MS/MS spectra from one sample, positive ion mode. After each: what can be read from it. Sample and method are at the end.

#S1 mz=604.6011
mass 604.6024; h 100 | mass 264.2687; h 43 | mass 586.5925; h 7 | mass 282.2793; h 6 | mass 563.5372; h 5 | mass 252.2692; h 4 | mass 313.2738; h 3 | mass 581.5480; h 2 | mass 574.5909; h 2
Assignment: Fragments: 586.5925 C40H76NO+, 282.2793 C18H36NO+, 264.2687 C18H34N+, 252.2692 C17H34N+. Ion formula C40H78NO2+; adduct and structure open. Class: Sphingolipids. (p = 1.00). tR 507 s.

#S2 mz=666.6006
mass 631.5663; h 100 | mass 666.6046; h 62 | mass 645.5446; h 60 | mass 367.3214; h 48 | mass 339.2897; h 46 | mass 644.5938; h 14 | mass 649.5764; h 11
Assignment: Main product ions: 649.5764 C41H77O5+, 631.5663 C41H75O4+, 367.3214 C23H43O3+, 339.2897 C21H39O3+. Fragments are those of a diacylglycerol. Mass fits DG 18:1_20:1, C41H76O5, as [M+NH4]+. Double-bond positions are not determined. tR 508 s.

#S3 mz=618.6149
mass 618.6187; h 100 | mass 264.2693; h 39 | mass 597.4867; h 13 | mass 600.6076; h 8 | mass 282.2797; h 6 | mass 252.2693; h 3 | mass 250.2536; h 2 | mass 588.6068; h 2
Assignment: Assigned ions: 600.6076 C41H78NO+, 588.6068 C40H78NO+, 282.2797 C18H36NO+, 264.2693 C18H34N+, 252.2693 C17H34N+, 250.2536 C17H32N+. Ion formula C41H80NO2+; adduct and structure open. Class: Sphingolipids. (p = 1.00). tR 521 s.

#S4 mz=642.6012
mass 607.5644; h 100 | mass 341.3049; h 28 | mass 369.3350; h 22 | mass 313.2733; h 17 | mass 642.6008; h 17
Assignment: [M+NH4]+ of DG 36:0, C39H76O5 (rule-based lipid annotation). Only the total of carbons and double bonds is known. tR 529 s.

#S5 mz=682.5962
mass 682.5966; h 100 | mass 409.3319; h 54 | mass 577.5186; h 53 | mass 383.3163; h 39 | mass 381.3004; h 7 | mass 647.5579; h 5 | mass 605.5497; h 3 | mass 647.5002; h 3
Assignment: Peaks explained: 577.5186 C37H69O4+, 409.3319 C25H45O4+, 383.3163 C23H43O4+, 381.3004 C23H41O4+. Ion formula C41H80NO6+; adduct and structure open. Class: Glycerolipids. (p = 1.00). tR 529 s.

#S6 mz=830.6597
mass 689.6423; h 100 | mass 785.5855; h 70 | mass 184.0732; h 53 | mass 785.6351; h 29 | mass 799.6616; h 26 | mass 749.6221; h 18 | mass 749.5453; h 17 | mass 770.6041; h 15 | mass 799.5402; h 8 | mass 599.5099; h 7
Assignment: Main product ions: 770.6041 C44H85NO7P+, 749.6221 C46H86O5P+, 689.6423 C45H85O4+, 184.0732 C5H15NO4P+. Ion formula C47H93NO8P+; adduct and structure open. Class: Glycerophospholipids. (p = 0.92). tR 533 s.

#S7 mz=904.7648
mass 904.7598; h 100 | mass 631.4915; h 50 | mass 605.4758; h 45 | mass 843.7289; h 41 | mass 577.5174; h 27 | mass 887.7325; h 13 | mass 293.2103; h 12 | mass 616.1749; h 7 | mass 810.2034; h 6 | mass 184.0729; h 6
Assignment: Assigned ions: 631.4915 C39H67O6+, 605.4758 C37H65O6+, 577.5174 C37H69O4+. Ion formula C55H102NO8+; adduct and structure open. Class: Glycerolipids. (p = 0.99). tR 535 s.

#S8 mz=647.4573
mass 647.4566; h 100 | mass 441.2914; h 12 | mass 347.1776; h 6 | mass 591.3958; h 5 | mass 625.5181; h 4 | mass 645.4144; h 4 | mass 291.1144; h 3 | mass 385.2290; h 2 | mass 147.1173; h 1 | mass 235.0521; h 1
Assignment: Fragment formulas: 591.3958 C38H56O3P+, 291.1144 C16H20O3P+, 235.0521 C12H12O3P+, 147.1173 C11H15+. Ion C42H64O3P+, likely [M+H]+ of C42H63O3P; structure open. Class: Benzene and substituted derivatives. (p = 0.93). tR 539 s.
Chance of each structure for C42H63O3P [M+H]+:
- Irgafos 168, CC(C)(C)c1ccc(OP(Oc2ccc(C(C)(C)C)cc2C(C)(C)C)Oc2ccc(C(C)(C)C)cc2C(C)(C)C)c(C(C)(C)C)c1 0.40
- tris(3,5-ditert-butylphenyl) phosphite, CC(C)(C)c1cc(OP(Oc2cc(C(C)(C)C)cc(C(C)(C)C)c2)Oc2cc(C(C)(C)C)cc(C(C)(C)C)c2)cc(C(C)(C)C)c1 0.03
- something else 0.57

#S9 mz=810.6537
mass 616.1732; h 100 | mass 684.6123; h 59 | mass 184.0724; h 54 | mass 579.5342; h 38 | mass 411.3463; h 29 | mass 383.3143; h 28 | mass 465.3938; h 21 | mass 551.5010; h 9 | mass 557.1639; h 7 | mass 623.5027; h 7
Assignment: Main product ions: 623.5027 C41H67O4+, 579.5342 C37H71O4+, 551.5010 C35H67O4+, 465.3938 C29H53O4+, 411.3463 C25H47O4+, 383.3143 C23H43O4+. The ion is best explained as C51H88NO6+. tR 550 s.

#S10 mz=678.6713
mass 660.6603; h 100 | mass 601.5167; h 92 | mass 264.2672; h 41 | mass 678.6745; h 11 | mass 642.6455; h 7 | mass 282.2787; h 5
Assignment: Main product ions: 282.2787 C18H36NO+, 264.2672 C18H34N+. Head-group and chain ions give ceramide: Cer 18:1;O2/26:0, C44H87NO3, [M+H]+. tR 557 s.

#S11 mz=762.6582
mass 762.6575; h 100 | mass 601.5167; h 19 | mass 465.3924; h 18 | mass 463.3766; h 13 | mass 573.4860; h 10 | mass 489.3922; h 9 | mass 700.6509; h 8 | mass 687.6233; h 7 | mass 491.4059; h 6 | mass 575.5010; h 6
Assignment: Ion formula C47H88NO6+; adduct and structure open. Class: Glycerolipids. (p = 1.00). tR 557 s.

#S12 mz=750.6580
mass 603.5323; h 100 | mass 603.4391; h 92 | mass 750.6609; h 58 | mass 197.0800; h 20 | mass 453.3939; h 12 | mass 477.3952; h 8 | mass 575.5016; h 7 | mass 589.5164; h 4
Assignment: Fragment formulas: 603.5323 C39H71O4+, 453.3939 C28H53O4+, 197.0800 C10H13O4+. Tentative composition C46H88NO6+. tR 564 s.

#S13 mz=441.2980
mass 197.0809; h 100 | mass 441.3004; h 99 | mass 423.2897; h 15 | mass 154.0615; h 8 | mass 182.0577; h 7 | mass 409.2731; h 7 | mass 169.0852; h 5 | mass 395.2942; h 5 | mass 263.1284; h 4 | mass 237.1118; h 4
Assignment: Fragment formulas: 423.2897 C28H39O3+, 409.2731 C27H37O3+, 395.2942 C27H39O2+, 263.1284 C15H19O4+, 197.0809 C10H13O4+, 169.0852 C9H13O3+. Tentative composition C28H41O4+. (p = 0.53). tR 566 s.

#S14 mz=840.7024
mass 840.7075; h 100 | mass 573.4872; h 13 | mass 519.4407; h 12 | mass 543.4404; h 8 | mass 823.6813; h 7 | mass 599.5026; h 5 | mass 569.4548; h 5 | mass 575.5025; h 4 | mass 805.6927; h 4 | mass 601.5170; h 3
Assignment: Assigned ions: 823.6813 C53H91O6+, 573.4872 C37H65O4+, 543.4404 C35H59O4+, 519.4407 C33H59O4+. Ion formula C53H94NO6+; adduct and structure open. (p = 0.96). tR 575 s.

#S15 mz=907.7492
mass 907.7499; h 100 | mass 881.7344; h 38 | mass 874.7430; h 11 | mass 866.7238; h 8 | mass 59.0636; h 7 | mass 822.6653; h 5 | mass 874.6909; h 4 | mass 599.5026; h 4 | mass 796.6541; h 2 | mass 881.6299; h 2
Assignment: Ion formula C57H99N2O6+; adduct and structure open. Another ion of the same compound would help confirm this. (p = 0.95). tR 578 s.

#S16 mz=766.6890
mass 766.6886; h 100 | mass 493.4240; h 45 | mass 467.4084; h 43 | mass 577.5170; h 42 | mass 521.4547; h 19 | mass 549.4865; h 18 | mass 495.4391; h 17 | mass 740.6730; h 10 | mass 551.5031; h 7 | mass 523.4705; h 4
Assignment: Main product ions: 493.4240 C31H57O4+, 467.4084 C29H55O4+. Ion formula C47H92NO6+; adduct and structure open. Class: Glycerolipids. (p = 1.00). tR 584 s.

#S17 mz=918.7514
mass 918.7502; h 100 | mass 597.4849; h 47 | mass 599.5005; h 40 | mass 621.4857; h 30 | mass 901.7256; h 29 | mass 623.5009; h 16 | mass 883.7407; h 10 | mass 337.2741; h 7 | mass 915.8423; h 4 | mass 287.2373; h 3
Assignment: Peaks explained: 599.5005 C39H67O4+, 597.4849 C39H65O4+. Ion formula C59H100NO6+; adduct and structure open. (p = 1.00). tR 585 s.

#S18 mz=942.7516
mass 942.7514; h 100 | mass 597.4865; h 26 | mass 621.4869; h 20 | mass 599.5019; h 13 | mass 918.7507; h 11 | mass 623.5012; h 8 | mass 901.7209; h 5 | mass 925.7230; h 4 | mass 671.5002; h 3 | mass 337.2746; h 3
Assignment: Fragments: 623.5012 C41H67O4+, 621.4869 C41H65O4+, 599.5019 C39H67O4+, 597.4865 C39H65O4+. Ion formula C61H100NO6+; adduct and structure open. Class: Glycerolipids. (p = 0.97). tR 585 s.

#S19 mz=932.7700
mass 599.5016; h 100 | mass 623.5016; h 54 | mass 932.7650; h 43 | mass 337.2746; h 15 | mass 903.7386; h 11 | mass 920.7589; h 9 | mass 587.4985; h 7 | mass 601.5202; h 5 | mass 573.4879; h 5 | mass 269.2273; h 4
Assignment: Fragments: 623.5016 C41H67O4+, 601.5202 C39H69O4+, 599.5016 C39H67O4+, 337.2746 C21H37O3+. Level 3: TG 57:9 | C60H98O6 | [M+NH4]+. tR 596 s.

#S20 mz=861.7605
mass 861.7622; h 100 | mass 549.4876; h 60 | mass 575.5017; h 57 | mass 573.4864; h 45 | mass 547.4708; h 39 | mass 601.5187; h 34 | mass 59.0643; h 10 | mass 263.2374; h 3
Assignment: Tentative composition C53H101N2O6+. Another ion of the same compound would help confirm this. (p = 0.87). tR 605 s.

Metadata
Species: Rattus norvegicus
Preparation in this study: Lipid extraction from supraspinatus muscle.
Study design: Rats received bilateral rotator cuff tears of the supraspinatus muscle. Muscle lipidomes were profiled at 0, 10, 30 and 60 days after surgery to follow changes over time.
Setting: left shoulder
Health: rotator cuff tear
Material: supraspinatus muscle
Time: 30 days after surgery
Project: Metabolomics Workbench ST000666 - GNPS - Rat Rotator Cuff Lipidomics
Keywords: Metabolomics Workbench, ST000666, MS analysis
